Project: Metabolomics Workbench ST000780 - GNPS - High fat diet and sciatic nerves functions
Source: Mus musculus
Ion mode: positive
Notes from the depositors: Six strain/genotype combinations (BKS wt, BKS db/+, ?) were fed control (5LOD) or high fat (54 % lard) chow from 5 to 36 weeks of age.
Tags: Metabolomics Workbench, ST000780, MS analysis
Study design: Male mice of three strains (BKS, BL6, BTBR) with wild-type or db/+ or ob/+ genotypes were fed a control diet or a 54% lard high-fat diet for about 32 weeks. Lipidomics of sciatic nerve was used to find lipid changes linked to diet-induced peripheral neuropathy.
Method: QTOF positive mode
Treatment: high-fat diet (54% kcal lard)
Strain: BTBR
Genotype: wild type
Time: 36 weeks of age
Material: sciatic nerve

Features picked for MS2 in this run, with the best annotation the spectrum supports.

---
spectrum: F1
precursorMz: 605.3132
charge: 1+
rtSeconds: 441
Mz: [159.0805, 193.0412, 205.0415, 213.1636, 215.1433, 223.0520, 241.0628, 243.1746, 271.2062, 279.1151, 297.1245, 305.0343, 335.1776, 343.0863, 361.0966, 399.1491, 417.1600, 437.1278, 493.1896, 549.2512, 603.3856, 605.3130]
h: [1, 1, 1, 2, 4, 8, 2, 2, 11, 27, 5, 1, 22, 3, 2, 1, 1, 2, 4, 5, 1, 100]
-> [M+H]+ of C33H50O6P2. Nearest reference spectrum Bis (2,4-di-tert-butylphenyl) pentaerythritol diphosphite, CC(C)(C)c1ccc(OP2OCC3(CO2)COP(Oc2ccc(C(C)(C)C)cc2C(C)(C)C)OC3)c(C(C)(C)C)c1; the fit is partial, so an isomer is as likely.
Assigned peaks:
159.0805: C11H11O+
213.1636: C16H21+
215.1433: C15H19O+
223.0520: C11H12O3P+
243.1746: C17H23O+
271.2062: C19H27O+
279.1151: C15H20O3P+
605.3130: C33H51O6P2+ precursor

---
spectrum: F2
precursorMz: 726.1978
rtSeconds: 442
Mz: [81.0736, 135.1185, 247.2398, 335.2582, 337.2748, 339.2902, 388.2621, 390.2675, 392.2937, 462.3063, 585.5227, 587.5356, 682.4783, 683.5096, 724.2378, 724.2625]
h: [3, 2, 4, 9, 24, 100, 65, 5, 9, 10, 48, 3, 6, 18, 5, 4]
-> Not annotated.

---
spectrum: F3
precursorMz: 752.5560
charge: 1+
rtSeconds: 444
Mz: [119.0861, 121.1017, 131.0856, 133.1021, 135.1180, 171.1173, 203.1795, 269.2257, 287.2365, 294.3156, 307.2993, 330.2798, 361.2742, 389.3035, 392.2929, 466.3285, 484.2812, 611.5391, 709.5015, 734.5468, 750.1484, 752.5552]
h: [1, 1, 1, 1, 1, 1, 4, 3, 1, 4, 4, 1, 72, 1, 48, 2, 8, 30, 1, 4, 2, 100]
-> Lipid PE O-38:5 (C43H78NO7P, [M+H]+); chains and positions are not fixed. Confidence 0.99.
Assigned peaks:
203.1795: C15H23+
269.2257: C20H29+
294.3156: C20H40N+
307.2993: C21H39O+
361.2742: C23H37O3+
484.2812: C25H43NO6P+
611.5391: C41H71O3+
734.5468: C43H77NO6P+
752.5552: C43H79NO7P+ precursor

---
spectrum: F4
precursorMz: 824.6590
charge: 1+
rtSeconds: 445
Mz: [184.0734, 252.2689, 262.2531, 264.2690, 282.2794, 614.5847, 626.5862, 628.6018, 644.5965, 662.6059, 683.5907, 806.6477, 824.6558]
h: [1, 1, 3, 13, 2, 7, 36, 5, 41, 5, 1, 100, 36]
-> Likely formula C48H89NO9 ([M+H]+, ion C48H90NO9+). Confidence 0.99.
Assigned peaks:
264.2690: C18H34N+
626.5862: C42H76NO2+
628.6018: C42H78NO2+
662.6059: C42H80NO4+
806.6477: C48H88NO8+
824.6558: C48H90NO9+ precursor

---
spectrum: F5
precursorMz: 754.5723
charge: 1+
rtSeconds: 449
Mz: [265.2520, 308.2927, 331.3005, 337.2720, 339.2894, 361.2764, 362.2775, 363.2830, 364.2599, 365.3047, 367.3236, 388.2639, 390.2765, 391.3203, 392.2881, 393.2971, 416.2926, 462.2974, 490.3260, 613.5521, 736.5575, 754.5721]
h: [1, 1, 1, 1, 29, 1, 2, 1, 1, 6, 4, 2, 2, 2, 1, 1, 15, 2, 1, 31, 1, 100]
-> Lipid PE O-38:4 (C43H80NO7P, [M+H]+); chains and positions are not fixed. Confidence 0.99.
Assigned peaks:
339.2894: C21H39O3+
365.3047: C23H41O3+
390.2765: C20H41NO4P+
391.3203: C25H43O3+
416.2926: C22H43NO4P+
462.2974: C23H45NO6P+
754.5721: C43H81NO7P+ precursor

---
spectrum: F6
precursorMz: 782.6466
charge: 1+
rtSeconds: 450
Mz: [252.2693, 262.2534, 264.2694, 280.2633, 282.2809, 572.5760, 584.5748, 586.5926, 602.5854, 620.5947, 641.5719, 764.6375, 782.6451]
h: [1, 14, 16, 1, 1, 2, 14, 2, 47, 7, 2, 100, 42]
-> Likely formula C46H87NO8 ([M+H]+, ion C46H88NO8+). Confidence 0.95.
Assigned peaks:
262.2534: C18H32N+
264.2694: C18H34N+
602.5854: C40H76NO2+
620.5947: C40H78NO3+
764.6375: C46H86NO7+
782.6451: C46H88NO8+ precursor

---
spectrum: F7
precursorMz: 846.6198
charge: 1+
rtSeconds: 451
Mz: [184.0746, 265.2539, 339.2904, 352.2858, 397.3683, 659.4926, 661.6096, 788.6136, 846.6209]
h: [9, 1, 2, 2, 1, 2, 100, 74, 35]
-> [M+H]+ of PS 40:1, C46H88NO10P (rule-based lipid annotation). Sum composition; the individual chains are not resolved.
Assigned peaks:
788.6136: C44H87NO8P+
846.6209: C46H89NO10P+ precursor

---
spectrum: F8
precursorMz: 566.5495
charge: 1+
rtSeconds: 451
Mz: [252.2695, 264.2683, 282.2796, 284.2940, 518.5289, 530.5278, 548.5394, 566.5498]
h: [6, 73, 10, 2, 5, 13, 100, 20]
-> [M+H]+ of Cer 18:1;O2/18:0, C36H71NO3 (rule-based lipid annotation).
Assigned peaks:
252.2695: C17H34N+
264.2683: C18H34N+
282.2796: C18H36NO+
518.5289: C35H68NO+
530.5278: C36H68NO+
548.5394: C36H70NO2+
566.5498: C36H72NO3+ precursor

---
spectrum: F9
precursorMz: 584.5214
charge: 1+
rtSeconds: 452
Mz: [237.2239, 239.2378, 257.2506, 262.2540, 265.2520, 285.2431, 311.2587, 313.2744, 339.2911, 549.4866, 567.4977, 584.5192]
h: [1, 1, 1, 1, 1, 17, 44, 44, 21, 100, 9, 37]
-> Fragments are those of a diacylglycerol. Mass fits DG 32:1, C35H66O5, as [M+NH4]+. Only the total of carbons and double bonds is known.
Assigned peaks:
285.2431: C17H33O3+
311.2587: C19H35O3+
313.2744: C19H37O3+
339.2911: C21H39O3+
549.4866: C35H65O4+
567.4977: C35H67O5+

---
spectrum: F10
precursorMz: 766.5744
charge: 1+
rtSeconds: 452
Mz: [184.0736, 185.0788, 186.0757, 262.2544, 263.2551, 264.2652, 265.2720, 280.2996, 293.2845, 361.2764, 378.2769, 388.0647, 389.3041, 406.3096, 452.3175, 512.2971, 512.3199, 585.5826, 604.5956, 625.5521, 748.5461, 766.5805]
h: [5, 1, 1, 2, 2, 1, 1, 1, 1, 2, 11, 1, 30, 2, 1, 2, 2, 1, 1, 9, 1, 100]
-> Composition C44H81NO7P+; not identified further. Confidence 0.99.
Assigned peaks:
184.0736: C5H15NO4P+
262.2544: C18H32N+
361.2764: C23H37O3+
378.2769: C19H41NO4P+
389.3041: C25H41O3+
766.5805: C44H81NO7P+ precursor

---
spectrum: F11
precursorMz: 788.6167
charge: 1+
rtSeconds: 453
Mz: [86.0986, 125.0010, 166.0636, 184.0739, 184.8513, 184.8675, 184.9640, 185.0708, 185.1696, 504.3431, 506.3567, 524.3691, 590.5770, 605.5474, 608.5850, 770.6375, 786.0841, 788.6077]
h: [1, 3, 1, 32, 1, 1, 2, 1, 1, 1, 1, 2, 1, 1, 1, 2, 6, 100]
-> Lipid: PC 36:1 (C44H86NO8P, [M+H]+). Only the total of carbons and double bonds is known. Possibly an in-source product of F7.
Assigned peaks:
125.0010: C2H6O4P+
184.0739: C5H15NO4P+
524.3691: C26H55NO7P+

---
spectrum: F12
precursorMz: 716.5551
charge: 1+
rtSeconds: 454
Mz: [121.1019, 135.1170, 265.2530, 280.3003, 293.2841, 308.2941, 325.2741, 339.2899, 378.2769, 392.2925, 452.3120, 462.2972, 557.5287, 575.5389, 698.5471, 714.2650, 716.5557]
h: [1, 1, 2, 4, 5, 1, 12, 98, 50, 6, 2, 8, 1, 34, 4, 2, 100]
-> Likely formula C40H78NO7P ([M+H]+, ion C40H79NO7P+). Confidence 1.00.
Assigned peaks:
293.2841: C20H37O+
325.2741: C20H37O3+
339.2899: C21H39O3+
378.2769: C19H41NO4P+
392.2925: C20H43NO4P+
462.2972: C23H45NO6P+
575.5389: C38H71O3+
716.5557: C40H79NO7P+ precursor

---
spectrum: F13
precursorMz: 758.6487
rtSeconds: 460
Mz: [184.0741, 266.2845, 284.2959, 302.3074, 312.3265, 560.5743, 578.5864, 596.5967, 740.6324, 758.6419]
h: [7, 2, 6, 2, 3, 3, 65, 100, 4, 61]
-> Unassigned.

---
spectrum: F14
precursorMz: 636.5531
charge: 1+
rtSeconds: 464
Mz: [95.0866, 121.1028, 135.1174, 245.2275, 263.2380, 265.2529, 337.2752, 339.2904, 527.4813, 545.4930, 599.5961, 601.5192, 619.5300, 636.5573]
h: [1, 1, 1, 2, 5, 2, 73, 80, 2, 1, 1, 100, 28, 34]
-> diacylglycerol; DG 18:1_18:2; C39H70O5; [M+NH4]+. Double-bond positions are not determined.
Assigned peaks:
263.2380: C18H31O+
337.2752: C21H37O3+
339.2904: C21H39O3+
601.5192: C39H69O4+
619.5300: C39H71O5+
636.5573: C39H74NO5+ precursor

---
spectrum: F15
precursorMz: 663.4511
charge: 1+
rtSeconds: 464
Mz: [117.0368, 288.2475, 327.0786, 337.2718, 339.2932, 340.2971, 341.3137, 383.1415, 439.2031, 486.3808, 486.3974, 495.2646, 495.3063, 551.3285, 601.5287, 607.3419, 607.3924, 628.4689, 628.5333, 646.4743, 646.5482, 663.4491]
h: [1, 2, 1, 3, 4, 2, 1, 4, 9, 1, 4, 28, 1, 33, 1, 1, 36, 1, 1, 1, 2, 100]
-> Level 3: C42H63O4P | [M+H]+ | Tris(2,4-di-tert-butylphenyl)phosphate or isomer | CC(C)(C)c1ccc(OP(=O)(Oc2ccc(C(C)(C)C)cc2C(C)(C)C)Oc2ccc(C(C)(C)C)cc2C(C)(C)C)c(C(C)(C)C)c1.
Assigned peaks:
383.1415: C22H24O4P+
439.2031: C26H32O4P+
495.2646: C30H40O4P+
551.3285: C34H48O4P+
607.3924: C38H56O4P+
663.4491: C42H64O4P+ precursor

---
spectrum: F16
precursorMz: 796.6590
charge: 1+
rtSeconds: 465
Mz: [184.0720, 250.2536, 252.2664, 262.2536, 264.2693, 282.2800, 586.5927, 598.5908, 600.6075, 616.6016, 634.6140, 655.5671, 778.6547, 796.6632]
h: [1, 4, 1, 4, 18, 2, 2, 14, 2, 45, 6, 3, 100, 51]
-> Likely formula C47H89NO8 ([M+H]+, ion C47H90NO8+). Confidence 1.00.
Assigned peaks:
262.2536: C18H32N+
264.2693: C18H34N+
616.6016: C41H78NO2+
634.6140: C41H80NO3+
778.6547: C47H88NO7+
796.6632: C47H90NO8+ precursor

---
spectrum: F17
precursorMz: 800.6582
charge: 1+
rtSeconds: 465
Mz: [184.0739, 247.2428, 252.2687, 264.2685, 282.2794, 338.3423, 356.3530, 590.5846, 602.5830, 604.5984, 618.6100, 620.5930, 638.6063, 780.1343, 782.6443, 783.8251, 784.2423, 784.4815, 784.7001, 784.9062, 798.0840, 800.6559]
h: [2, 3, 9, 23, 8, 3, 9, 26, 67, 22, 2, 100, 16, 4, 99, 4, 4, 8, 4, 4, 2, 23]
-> Likely formula C46H89NO9 ([M+H]+, ion C46H90NO9+). Confidence 0.99.
Assigned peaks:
252.2687: C17H34N+
264.2685: C18H34N+
282.2794: C18H36NO+
356.3530: C22H46NO2+
590.5846: C39H76NO2+
602.5830: C44H74+•
604.5984: C44H76+•
620.5930: C44H76O+•
638.6063: C40H80NO4+
800.6559: C46H90NO9+ precursor

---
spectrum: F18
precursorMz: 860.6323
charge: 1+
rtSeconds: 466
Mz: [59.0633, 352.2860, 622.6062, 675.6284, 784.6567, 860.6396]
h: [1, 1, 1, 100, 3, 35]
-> Level 3: PS 41:1 | C47H90NO10P | [M+H]+. Sum composition; the individual chains are not resolved.
Assigned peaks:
675.6284: C44H83O4+
860.6396: C47H91NO10P+ precursor

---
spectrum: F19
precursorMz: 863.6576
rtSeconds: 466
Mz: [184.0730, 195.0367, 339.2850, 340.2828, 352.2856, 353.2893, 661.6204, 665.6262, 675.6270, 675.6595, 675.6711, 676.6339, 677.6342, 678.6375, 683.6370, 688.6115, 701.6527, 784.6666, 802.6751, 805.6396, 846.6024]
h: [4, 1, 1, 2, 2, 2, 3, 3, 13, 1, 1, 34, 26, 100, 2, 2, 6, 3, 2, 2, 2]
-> Unassigned.

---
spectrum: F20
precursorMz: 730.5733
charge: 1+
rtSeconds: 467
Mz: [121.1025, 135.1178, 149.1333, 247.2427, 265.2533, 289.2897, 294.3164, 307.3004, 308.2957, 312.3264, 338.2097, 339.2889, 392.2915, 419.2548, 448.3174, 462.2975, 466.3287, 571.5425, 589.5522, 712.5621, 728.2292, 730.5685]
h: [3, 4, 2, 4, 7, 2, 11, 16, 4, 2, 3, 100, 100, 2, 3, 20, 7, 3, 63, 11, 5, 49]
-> Likely formula C41H80NO7P ([M+H]+, ion C41H81NO7P+). Class: Glycerophospholipids. Confidence 0.99.
Assigned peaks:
265.2533: C18H33O+
294.3164: C20H40N+
307.3004: C21H39O+
308.2957: C20H38NO+
339.2889: C21H39O3+
392.2915: C20H43NO4P+
462.2975: C23H45NO6P+
466.3287: C23H49NO6P+
712.5621: C41H79NO6P+
730.5685: C41H81NO7P+ precursor

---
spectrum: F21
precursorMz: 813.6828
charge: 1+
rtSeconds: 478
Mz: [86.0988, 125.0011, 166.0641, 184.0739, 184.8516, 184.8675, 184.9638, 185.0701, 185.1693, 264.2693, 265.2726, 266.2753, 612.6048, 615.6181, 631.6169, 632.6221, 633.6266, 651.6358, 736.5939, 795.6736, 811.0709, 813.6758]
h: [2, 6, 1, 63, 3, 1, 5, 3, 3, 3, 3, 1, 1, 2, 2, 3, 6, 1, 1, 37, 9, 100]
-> SM 42:2;O2, C47H93N2O6P, [M+H]+; sphingomyelin by its class-specific fragments. Sum composition; the individual chains are not resolved.
Assigned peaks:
125.0011: C2H6O4P+
184.0739: C5H15NO4P+
264.2693: C18H34N+
795.6736: C47H92N2O5P+

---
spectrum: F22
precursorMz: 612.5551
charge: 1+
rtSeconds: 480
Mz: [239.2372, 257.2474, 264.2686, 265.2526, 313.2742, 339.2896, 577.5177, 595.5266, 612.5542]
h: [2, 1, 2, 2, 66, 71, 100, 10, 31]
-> DG 16:0_18:1, C37H70O5, [M+NH4]+; diacylglycerol by its class-specific fragments.
Assigned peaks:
313.2742: C19H37O3+
339.2896: C21H39O3+
577.5177: C37H69O4+
612.5542: C37H74NO5+ precursor

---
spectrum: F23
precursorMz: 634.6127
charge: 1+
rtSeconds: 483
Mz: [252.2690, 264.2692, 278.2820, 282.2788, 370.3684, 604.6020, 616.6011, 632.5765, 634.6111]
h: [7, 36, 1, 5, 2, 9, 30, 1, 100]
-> Fragments are those of a ceramide. Mass fits Cer 18:1;O2/23:1, C41H79NO3, as [M+H]+. Double-bond positions are not determined.
Assigned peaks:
252.2690: C17H34N+
264.2692: C18H34N+
282.2788: C18H36NO+
370.3684: C23H48NO2+
604.6020: C40H78NO2+
616.6011: C41H78NO2+
634.6111: C41H80NO3+ precursor

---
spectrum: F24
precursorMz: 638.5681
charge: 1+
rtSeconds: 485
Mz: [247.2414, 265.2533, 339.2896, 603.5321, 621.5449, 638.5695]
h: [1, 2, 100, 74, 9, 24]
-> Level 3: DG 18:1_18:1 | C39H72O5 | [M+NH4]+.
Assigned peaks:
339.2896: C21H39O3+
603.5321: C39H71O4+
621.5449: C39H73O5+
638.5695: C39H76NO5+ precursor

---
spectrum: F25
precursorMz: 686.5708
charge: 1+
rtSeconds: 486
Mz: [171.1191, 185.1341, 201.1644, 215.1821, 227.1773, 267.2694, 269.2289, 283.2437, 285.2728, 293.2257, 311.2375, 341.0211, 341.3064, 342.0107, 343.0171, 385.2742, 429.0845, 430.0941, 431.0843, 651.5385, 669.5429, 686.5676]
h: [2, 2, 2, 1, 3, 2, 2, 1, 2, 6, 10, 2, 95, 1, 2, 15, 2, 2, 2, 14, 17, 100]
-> diacylglycerol; DG 18:0_22:6; C43H72O5; [M+NH4]+.
Assigned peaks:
293.2257: C22H29+
311.2375: C22H31O+
341.3064: C21H41O3+
385.2742: C25H37O3+
651.5385: C43H71O4+
669.5429: C43H73O5+
686.5676: C43H76NO5+ precursor
